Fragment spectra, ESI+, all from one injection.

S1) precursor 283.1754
87.0442 2 C4H7O2+
89.0600 100 C4H9O2+ (piece *CCOCCO)
107.0707 4
133.0862 48
177.1126 11 C8H17O4+ (piece *CCOCCOCCOCCO)
195.1229 2 C8H19O5+ (piece *OCCOCCOCCOCCO)
231.9013 2
283.1765 9 C12H27O7+ (precursor)
Annotation: Hexaethylene glycol, C12H26O7, [M+H]+, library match (level 2). SMILES OCCOCCOCCOCCOCCOCCO. Belongs to Organic oxygen compounds > Organooxygen compounds. RT 0.5 min.

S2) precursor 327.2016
89.0600 100 C4H9O2+ (piece *CCOCCO)
95.0858 3
107.0706 4 C4H11O3+ (piece *OCCOCCO)
121.1016 3
133.0861 63
139.0757 4
177.1128 14 C8H17O4+ (piece *CCOCCOCCOCCO)
327.2009 9 C14H31O8+ (precursor)
Annotation: [M+H]+ of C14H30O8: heptaethylene glycol, OCCOCCOCCOCCOCCOCCOCCO. Likely class: Organooxygen compounds. Estimated probability 0.97. RT 0.1 min.
Structure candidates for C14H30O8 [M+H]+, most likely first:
heptaethylene glycol, OCCOCCOCCOCCOCCOCCOCCO: 0.97
not listed: 0.03

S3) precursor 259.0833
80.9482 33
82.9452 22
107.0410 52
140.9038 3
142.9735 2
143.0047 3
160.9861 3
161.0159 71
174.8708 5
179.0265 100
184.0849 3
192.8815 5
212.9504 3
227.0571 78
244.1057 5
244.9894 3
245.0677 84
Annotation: No annotation. RT 0.8 min.

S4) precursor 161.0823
78.0343 3
79.0294 11 C4H3N2+ (C4H6N2 lost)
80.0499 3
92.0497 11 C6H6N+ (C2H3N3 lost)
93.0449 59 C5H5N2+ (C3H4N2 lost)
94.0404 2
94.0531 2
95.0606 19 C5H7N2+ (C3H2N2 lost)
96.0445 22
105.0335 2
105.0452 5 C6H5N2+ (C2H4N2 lost)
105.0700 9
107.0606 6 C6H7N2+ (C2H2N2 lost)
108.0560 8 C5H6N3+ (C3H3N lost)
111.0555 11
119.0605 20 C7H7N2+ (CH2N2 lost)
119.0857 4
120.0559 95 C6H6N3+ (C2H3N lost)
121.0638 24 C6H7N3+•
123.0555 2
133.0648 4
133.1014 5
134.0715 19 C7H8N3+ (HCN lost)
136.0507 6
137.0583 3
146.0732 3
161.0826 100 C8H9N4+ (precursor)
Annotation: Ion formula C8H9N4+; adduct and structure open. Estimated probability 0.97. RT 0.2 min.

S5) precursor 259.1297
79.0544 1 C6H7+
81.0701 1 C6H9+
84.0445 3 C4H6NO+
84.0812 4 C5H10N+
85.0588 1
86.0604 1 C4H8NO+
86.0966 5 C5H12N+
98.0601 2 C5H8NO+
100.0756 1 C5H10NO+
112.0389 1 C5H6NO2+
114.0551 2 C5H8NO2+
116.0705 2 C5H10NO2+
122.0595 1 C7H8NO+
129.1019 2 C6H13N2O+
130.0497 1 C5H8NO3+
138.0543 1 C7H8NO2+
145.0495 1 C6H9O4+
146.0273 1
152.0704 1 C8H10NO2+
171.0761 3 C7H11N2O3+ (C4H8O2 lost)
184.0847 14 C8H12N2O3+•
185.0923 4 C8H13N2O3+ (C3H6O2 lost)
197.0708 2
199.1086 2 C9H15N2O3+ (C2H4O2 lost)
212.0798 4 C9H12N2O4+•
213.0694 1
213.0871 8 C9H13N2O4+ (C2H6O lost)
213.1257 1
215.0814 2
223.1083 5 C11H15N2O3+ (2 H2O lost)
231.0982 2 C9H15N2O5+ (C2H4 lost)
241.0622 2
241.0824 3
241.1197 3 C11H17N2O4+ (H2O lost)
244.1060 23 C10H16N2O5+•
259.1285 100 C11H19N2O5+ (precursor)
Annotation: Ion C11H19N2O5+, likely [M+H]+ of C11H18N2O5; structure open. Estimated probability 0.92. RT 1.0 min.

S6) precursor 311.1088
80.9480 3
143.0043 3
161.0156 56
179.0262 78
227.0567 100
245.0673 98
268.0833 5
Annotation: No confident match or formula. RT 0.7 min.

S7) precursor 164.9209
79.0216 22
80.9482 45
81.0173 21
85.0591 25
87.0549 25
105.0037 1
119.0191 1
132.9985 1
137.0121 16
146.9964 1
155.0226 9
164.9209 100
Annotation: Unassigned. RT 0.9 min.

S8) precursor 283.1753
89.0599 100 C4H9O2+ (piece *CCOCCO)
107.0709 2
133.0861 46
177.1125 10 C8H17O4+ (piece *CCOCCOCCOCCO)
195.1225 2 C8H19O5+ (piece *OCCOCCOCCOCCO)
283.1759 11 C12H27O7+ (precursor)
Annotation: [M+H]+ of Hexaethylene glycol (C12H26O7); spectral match. OCCOCCOCCOCCOCCOCCO. (Organic oxygen compounds / Organooxygen compounds). RT 0.0 min.

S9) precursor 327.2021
87.0444 4
89.0600 100 C4H9O2+ (piece *CCOCCO)
95.0859 2
107.0704 3
133.0862 65
177.1127 12 C8H17O4+ (piece *CCOCCOCCOCCO)
223.0518 2
283.1756 3
303.9217 3
327.2001 5 C14H31O8+ (precursor)
Annotation: [M+H]+ of C14H30O8: heptaethylene glycol, OCCOCCOCCOCCOCCOCCOCCO. Likely class: Organooxygen compounds. Estimated probability 0.98. RT 0.5 min.
Structure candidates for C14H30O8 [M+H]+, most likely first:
heptaethylene glycol, OCCOCCOCCOCCOCCOCCOCCO: 0.98
not listed: 0.02

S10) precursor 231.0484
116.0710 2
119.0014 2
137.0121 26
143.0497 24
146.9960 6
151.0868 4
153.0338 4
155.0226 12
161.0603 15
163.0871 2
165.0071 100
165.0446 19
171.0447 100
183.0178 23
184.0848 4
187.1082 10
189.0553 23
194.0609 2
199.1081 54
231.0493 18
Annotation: Unknown. RT 0.9 min.

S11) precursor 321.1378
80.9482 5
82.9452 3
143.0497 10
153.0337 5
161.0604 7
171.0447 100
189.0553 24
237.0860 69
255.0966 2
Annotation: No annotation. RT 0.8 min.

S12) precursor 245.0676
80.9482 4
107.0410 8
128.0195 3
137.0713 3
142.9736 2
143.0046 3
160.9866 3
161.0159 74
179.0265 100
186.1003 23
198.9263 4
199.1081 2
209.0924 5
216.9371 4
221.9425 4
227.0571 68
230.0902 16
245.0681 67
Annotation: No annotation. RT 0.7 min.

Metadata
Source given for the study: environmental samples
MS platform: Q Exactive
Sample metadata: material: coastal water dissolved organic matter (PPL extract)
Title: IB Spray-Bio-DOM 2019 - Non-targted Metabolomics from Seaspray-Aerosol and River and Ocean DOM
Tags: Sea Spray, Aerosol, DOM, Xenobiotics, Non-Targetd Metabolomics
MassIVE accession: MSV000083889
